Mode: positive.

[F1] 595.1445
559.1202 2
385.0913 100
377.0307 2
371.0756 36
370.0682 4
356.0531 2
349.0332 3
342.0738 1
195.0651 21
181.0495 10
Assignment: Ion formula probably C30H27O13+. Elutes at 290 s.
Peak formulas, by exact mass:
  181.0495 C9H9O4+
  195.0651 C10H11O4+
  371.0756 C19H15O8+
  385.0913 C20H17O8+

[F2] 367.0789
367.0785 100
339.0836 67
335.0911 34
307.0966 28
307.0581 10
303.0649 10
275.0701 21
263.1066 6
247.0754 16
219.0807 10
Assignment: Likely formula C18H16O7 ([M+Na]+, ion C18H16NaO7+). Elutes at 296 s.
Peak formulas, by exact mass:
  219.0807 C16H11O+ (loss of C2H5NaO6)
  247.0754 C17H11O2+ (loss of CH5NaO5)
  275.0701 C18H11O3+ (loss of H5NaO4)
  307.0581 C16H12NaO5+ (loss of C2H4O2)
  339.0836 C17H16NaO6+ (loss of CO)
  367.0785 C18H16NaO7+ (precursor)

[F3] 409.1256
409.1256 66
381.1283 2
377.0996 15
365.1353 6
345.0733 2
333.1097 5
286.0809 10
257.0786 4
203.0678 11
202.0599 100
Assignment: Likely formula C21H22O7 ([M+Na]+, ion C21H22NaO7+). Elutes at 303 s.
Peak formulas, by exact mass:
  202.0599 C10H11NaO3+•
  203.0678 C10H12NaO3+
  286.0809 C14H15NaO5+•
  333.1097 C19H18NaO4+ (loss of C2H4O3)
  365.1353 C20H22NaO5+ (loss of CO2)
  377.0996 C20H18NaO6+ (loss of CH4O)
  409.1256 C21H22NaO7+ (precursor)

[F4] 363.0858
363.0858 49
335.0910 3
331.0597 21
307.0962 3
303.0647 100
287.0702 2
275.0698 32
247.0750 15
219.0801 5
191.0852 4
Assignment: Ion formula probably C21H15O6+. Elutes at 306 s.
Peak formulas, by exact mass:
  191.0852 C15H11+ (loss of C6H4O6)
  219.0801 C16H11O+ (loss of C5H4O5)
  247.0750 C17H11O2+ (loss of C4H4O4)
  275.0698 C18H11O3+ (loss of C3H4O3)
  303.0647 C19H11O4+ (loss of C2H4O2)
  331.0597 C20H11O5+ (loss of CH4O)
  363.0858 C21H15O6+ (precursor)

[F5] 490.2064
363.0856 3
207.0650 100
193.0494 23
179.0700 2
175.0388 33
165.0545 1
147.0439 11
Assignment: Ion formula probably C25H32NO9+. Elutes at 307 s.
Peak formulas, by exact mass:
  147.0439 C9H7O2+
  175.0388 C10H7O3+
  193.0494 C10H9O4+
  207.0650 C11H11O4+

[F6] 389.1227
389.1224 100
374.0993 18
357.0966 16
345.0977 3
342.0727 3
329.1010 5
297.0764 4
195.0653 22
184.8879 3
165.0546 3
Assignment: Ion formula C20H21O8+; adduct and structure open. Elutes at 312 s.
Peak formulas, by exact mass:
  165.0546 C9H9O3+
  195.0653 C10H11O4+ (loss of C10H10O4)
  297.0764 C17H13O5+ (loss of C3H8O3)
  342.0727 C18H14O7+•
  345.0977 C18H17O7+ (loss of C2H4O)
  357.0966 C19H17O7+ (loss of CH4O)
  374.0993 C19H18O8+•
  389.1224 C20H21O8+ (precursor)

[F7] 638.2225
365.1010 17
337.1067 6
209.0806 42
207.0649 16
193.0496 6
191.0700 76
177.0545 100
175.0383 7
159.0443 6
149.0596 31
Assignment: Likely formula C33H32O12 ([M+NH4]+, ion C33H36NO12+). Elutes at 317 s.
Peak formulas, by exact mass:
  149.0596 C9H9O2+
  159.0443 C10H7O2+
  175.0383 C10H7O3+
  177.0545 C10H9O3+
  191.0700 C11H11O3+
  193.0496 C10H9O4+
  207.0649 C11H11O4+
  209.0806 C11H13O4+
  337.1067 C20H17O5+

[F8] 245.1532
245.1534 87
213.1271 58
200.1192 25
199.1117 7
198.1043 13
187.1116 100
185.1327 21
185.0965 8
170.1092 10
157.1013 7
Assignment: Ion formula C16H21O2+; adduct and structure open. Elutes at 322 s.
Peak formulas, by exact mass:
  157.1013 C12H13+ (loss of C4H8O2)
  185.0965 C13H13O+ (loss of C3H8O)
  185.1327 C14H17+ (loss of C2H4O2)
  187.1116 C13H15O+ (loss of C3H6O)
  198.1043 C14H14O+•
  199.1117 C14H15O+ (loss of C2H6O)
  200.1192 C14H16O+•
  213.1271 C15H17O+ (loss of CH4O)
  245.1534 C16H21O2+ (precursor)

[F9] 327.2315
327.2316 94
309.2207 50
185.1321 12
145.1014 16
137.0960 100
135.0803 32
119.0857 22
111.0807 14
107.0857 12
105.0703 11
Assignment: Ion formula C22H31O2+; adduct and structure open. Elutes at 362 s.
Peak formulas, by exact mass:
  105.0703 C8H9+
  107.0857 C8H11+
  111.0807 C7H11O+
  119.0857 C9H11+
  135.0803 C9H11O+ (loss of C13H20O)
  137.0960 C9H13O+ (loss of C13H18O)
  145.1014 C11H13+ (loss of C11H18O2)
  185.1321 C14H17+ (loss of C8H14O2)
  309.2207 C22H29O+ (loss of H2O)
  327.2316 C22H31O2+ (precursor)

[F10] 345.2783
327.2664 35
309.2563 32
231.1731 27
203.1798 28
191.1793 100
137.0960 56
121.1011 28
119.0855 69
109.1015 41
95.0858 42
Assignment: Ion formula C23H37O2+; adduct and structure open. Elutes at 371 s.
Peak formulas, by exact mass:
  95.0858 C7H11+
  109.1015 C8H13+
  119.0855 C9H11+
  121.1011 C9H13+
  137.0960 C9H13O+
  191.1793 C14H23+ (loss of C9H14O2)
  203.1798 C15H23+ (loss of C8H14O2)

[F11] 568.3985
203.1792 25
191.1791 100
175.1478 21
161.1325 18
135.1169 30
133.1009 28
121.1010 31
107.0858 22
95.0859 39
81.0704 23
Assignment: Ion formula C35H54NO5+; adduct and structure open. Elutes at 377 s.
Chance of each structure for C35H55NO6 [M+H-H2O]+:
  CC1CCC2(C(=O)NC(CCC(=O)O)C(=O)O)CCC3(C)C(=CCC4C5(C)CCC(O)C(C)(C)C5CCC43C)C2C1C: 0.10
  C=C(C)C1CCC2(C(=O)NC(CCC(=O)O)C(=O)O)CCC3(C)C(CCC4C5(C)CCC(O)C(C)(C)C5CCC43C)C12: 0.08
  CC1(C)CCC2(C(=O)NC(CCC(=O)O)C(=O)O)CCC3(C)C(=CCC4C5(C)CCC(O)C(C)(C)C5CCC43C)C2C1: 0.06
  not listed: 0.76
Peak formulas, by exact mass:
  81.0704 C6H9+
  95.0859 C7H11+
  107.0858 C8H11+
  121.1010 C9H13+
  133.1009 C10H13+
  135.1169 C10H15+
  161.1325 C12H17+
  175.1478 C13H19+
  191.1791 C14H23+
  203.1792 C15H23+

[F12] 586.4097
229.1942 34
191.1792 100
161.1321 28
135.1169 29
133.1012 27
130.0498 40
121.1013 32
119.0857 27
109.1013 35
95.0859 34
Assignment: Ion formula C35H56NO6+; adduct and structure open. Elutes at 380 s.
Peak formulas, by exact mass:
  95.0859 C7H11+
  109.1013 C8H13+
  119.0857 C9H11+
  121.1013 C9H13+
  130.0498 C5H8NO3+
  133.1012 C10H13+
  135.1169 C10H15+
  161.1321 C12H17+
  191.1792 C14H23+

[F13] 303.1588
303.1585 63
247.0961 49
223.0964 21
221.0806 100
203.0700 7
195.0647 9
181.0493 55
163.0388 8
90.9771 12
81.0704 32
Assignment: Level 3: related to the [M+H]+ ion of Cannabidiorcol, C=C(C)C1CCC(C)=CC1c1c(O)cc(C)cc1O, with +CO2 (+43.9898 Da). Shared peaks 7, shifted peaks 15. So [M+H]+ of C18H22O4. The scaffold is a hypothesis. Elutes at 403 s.
Peak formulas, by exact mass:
  81.0704 C6H9+
  181.0493 C9H9O4+ (loss of C9H14)
  195.0647 C10H11O4+ (loss of C8H12)
  221.0806 C12H13O4+ (loss of C6H10)
  223.0964 C12H15O4+ (loss of C6H8)
  247.0961 C14H15O4+ (loss of C4H8)
  303.1585 C18H23O4+ (precursor)

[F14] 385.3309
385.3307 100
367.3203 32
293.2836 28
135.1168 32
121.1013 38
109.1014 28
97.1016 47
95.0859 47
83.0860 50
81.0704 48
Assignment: Ion formula C23H45O4+; adduct and structure open. Elutes at 424 s.
Peak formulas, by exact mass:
  81.0704 C6H9+
  83.0860 C6H11+
  95.0859 C7H11+
  97.1016 C7H13+
  109.1014 C8H13+
  121.1013 C9H13+
  135.1168 C10H15+
  293.2836 C20H37O+ (loss of C3H8O3)
  367.3203 C23H43O3+ (loss of H2O)
  385.3307 C23H45O4+ (precursor)

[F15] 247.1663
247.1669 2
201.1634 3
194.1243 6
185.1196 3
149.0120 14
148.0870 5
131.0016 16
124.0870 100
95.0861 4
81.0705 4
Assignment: Ion formula C12H19N6+; adduct and structure open. Elutes at 502 s.
Peak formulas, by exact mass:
  95.0861 C7H11+ (loss of C5H8N6)
  124.0870 C6H10N3+ (loss of C6H9N3)
  148.0870 C8H10N3+ (loss of C4H9N3)
  247.1669 C12H19N6+ (precursor)

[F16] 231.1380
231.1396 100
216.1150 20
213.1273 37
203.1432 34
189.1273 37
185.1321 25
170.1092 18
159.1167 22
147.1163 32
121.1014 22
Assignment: Ion formula C15H19O2+; adduct and structure open. Elutes at 504 s.
Peak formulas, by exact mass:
  121.1014 C9H13+ (loss of C6H6O2)
  147.1163 C11H15+ (loss of C4H4O2)
  159.1167 C12H15+ (loss of C3H4O2)
  170.1092 C13H14+•
  185.1321 C14H17+ (loss of CH2O2)
  189.1273 C13H17O+ (loss of C2H2O)
  203.1432 C14H19O+ (loss of CO)
  213.1273 C15H17O+ (loss of H2O)
  216.1150 C14H16O2+•
  231.1396 C15H19O2+ (precursor)

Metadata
Source: Stachytarpheta cayennensis
Mass spectrometer: Q Exactive
Run details: extract: methanol-water (4:1); latitude and longitude as deposited: 21.62 N, 158.01 W; material: plant; method: C18 reverse phase, positive mode, Q Exactive
Title: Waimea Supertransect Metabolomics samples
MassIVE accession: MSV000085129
